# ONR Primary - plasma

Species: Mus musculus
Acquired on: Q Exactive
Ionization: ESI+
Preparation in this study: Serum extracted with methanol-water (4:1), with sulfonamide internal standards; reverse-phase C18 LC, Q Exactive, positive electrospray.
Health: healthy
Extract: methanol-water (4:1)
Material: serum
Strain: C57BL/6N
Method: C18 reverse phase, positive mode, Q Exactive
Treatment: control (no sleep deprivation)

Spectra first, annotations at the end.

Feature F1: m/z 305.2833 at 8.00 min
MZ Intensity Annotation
305.2835 60 precursor
135.1167 28 C10H15+
123.1167 29 C9H15+
121.1010 40 C9H13+
109.1011 59 C8H13+
107.0855 26 C8H11+
95.0855 100 C7H11+
93.0700 27 C7H9+
81.0700 90 C6H9+
67.0546 40 C5H7+
Feature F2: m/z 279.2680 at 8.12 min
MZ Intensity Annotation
279.2679 70 precursor
135.1167 35 C10H15+
121.1012 36 C9H13+
109.1012 61 C8H13+
97.1012 49 C7H13+
95.0855 99 C7H11+
83.0857 59 C6H11+
81.0700 100 C6H9+
69.0702 60 C5H9+
67.0546 55 C5H7+
Feature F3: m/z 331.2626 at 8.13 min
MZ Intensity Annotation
331.2627 100 precursor
121.1010 29 C9H13+
119.0855 26 C9H11+
109.1012 33 C8H13+
95.0855 63 C7H11+
93.0698 26 C7H9+
81.0700 42 C6H9+
71.0858 35 C5H11+
67.0545 27 C5H7+
57.0703 35 C4H9+
Feature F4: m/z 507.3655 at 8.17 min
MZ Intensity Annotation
507.3626 100 precursor
283.2617 3
225.1099 37 C10H18NaO4+
125.0954 3 C8H13O+
121.1011 3 C9H13+
109.1010 6 C8H13+
107.0854 3 C8H11+
95.0852 6 C7H11+
83.0855 6 C6H11+
81.0697 7 C6H9+
Feature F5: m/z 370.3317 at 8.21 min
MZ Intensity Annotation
329.2873 7
132.1018 70 C6H14NO2+
97.1013 8 C7H13+
95.0856 14 C7H11+
86.0965 100 C5H12N+
85.1012 9 C6H13+
83.0856 10 C6H11+
81.0700 13 C6H9+
71.0859 13 C5H11+
57.0703 19 C4H9+
Feature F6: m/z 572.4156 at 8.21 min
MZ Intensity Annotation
170.1176 46 C9H16NO2+
129.0544 63 C6H9O3+
124.1119 100 C8H14N+
111.0440 100 C6H7O2+
95.0855 54 C7H11+
83.0492 45 C5H7O+
81.0699 46 C6H9+
81.0336 55 C5H5O+
79.0543 54 C6H7+
69.0338 66 C4H5O+
Feature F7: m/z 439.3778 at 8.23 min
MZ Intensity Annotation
403.3574 73
121.1012 61 C9H13+
109.1011 65 C8H13+
97.1011 64 C7H13+
95.0854 100 C7H11+
83.0856 65 C6H11+
81.0700 85 C6H9+
69.0701 56 C5H9+
67.0545 55 C5H7+
57.0704 67 C4H9+
Feature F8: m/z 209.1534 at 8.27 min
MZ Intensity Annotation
209.1536 42 precursor
191.1429 31 C13H19O+ (loss of H2O)
173.1323 71 C13H17+ (loss of 2 H2O)
149.1324 28 C11H17+ (loss of C2H4O2)
131.0854 32 C10H11+ (loss of C3H10O2)
107.0854 47 C8H11+
95.0854 93 C7H11+
93.0698 38 C7H9+
81.0700 100 C6H9+
67.0545 39 C5H7+
Feature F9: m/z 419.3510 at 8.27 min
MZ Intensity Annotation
135.1167 37 C10H15+
123.1167 31 C9H15+
121.1011 35 C9H13+
109.1011 63 C8H13+
97.1011 44 C7H13+
95.0855 100 C7H11+
83.0856 53 C6H11+
81.0700 91 C6H9+
69.0702 42 C5H9+
67.0545 42 C5H7+
Feature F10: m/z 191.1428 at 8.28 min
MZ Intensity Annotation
191.1429 100 precursor
173.1324 91 C13H17+ (loss of H2O)
147.1167 22 C11H15+ (loss of C2H4O)
131.0854 34 C10H11+ (loss of C3H8O)
107.0855 29 C8H11+ (loss of C5H8O)
105.9629 18
95.0855 15 C7H11+ (loss of C6H8O)
93.0699 28 C7H9+ (loss of C6H10O)
91.0542 11 C7H7+
81.0700 16 C6H9+
Feature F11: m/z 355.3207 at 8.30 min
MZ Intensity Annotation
123.1168 34 C9H15+
111.1168 26 C8H15+
109.1012 71 C8H13+
97.1012 56 C7H13+
95.0855 100 C7H11+
91.0574 28
83.0856 68 C6H11+
81.0700 71 C6H9+
69.0702 41 C5H9+
67.0546 25 C5H7+
Feature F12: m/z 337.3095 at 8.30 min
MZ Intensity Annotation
123.1167 29 C9H15+
111.1168 25 C8H15+
109.1012 68 C8H13+
97.1011 59 C7H13+
95.0855 100 C7H11+
83.0856 69 C6H11+
81.0700 76 C6H9+
69.0702 51 C5H9+
67.0546 33 C5H7+
57.0704 27 C4H9+

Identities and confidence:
F1 (305.2833): Ion formula C21H37O+; adduct and structure open.
F2 (279.2680): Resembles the [M+H-H2O]+ spectrum of FA 16:1 (m/z 237.2213); the precursor differs by +C3H6. Ion formula C19H35O+. Probably C3H6 more (longer chain); the site is not known.
F3 (331.2626): Ion formula C22H35O2+; adduct and structure open.
F4 (507.3655): Likely formula C28H52O6 ([M+Na]+, ion C28H52NaO6+).
F5 (370.3317): Likely formula C22H43NO3 ([M+H]+, ion C22H44NO3+). Class: Carboxylic acids and derivatives.
Possible structures for C22H43NO3 [M+H]+ (probability): Leu-C16:0, CCCCCCCCCCCCCCCC(=O)NC(CC(C)C)C(=O)O (0.30); N-Palmitoyl isoleucine, CCCCCCCCCCCCCCCC(=O)NC(C(=O)O)C(C)CC (0.09); not listed (0.61)
F6 (572.4156): Level 4: C31H57NO8 | [M+H]+.
F7 (439.3778): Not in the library, but it fragments like MG 24:1 offset by -2.0157 = -H2. Formula C27H50O4, [M+H]+. The formula is firmer than the structure.
F8 (209.1534): Ion formula C13H21O2+; adduct and structure open.
F9 (419.3510): Ion formula C27H47O3+; adduct and structure open.
F10 (191.1428): Ion formula C13H19O+; adduct and structure open.
F11 (355.3207): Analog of FA 22:1; mass difference +15.9949, +O. So [M+H]+ of C22H42O3. Suggests an extra oxygen (hydroxylated or oxidized form). The formula is firmer than the structure.
F12 (337.3095): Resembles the [M+H]+ spectrum of FA 22:1 (m/z 339.3258); the precursor differs by -H2. That gives C22H40O2 ([M+H]+). Suggests two fewer hydrogens (one more ring or double bond). The formula is firmer than the structure.
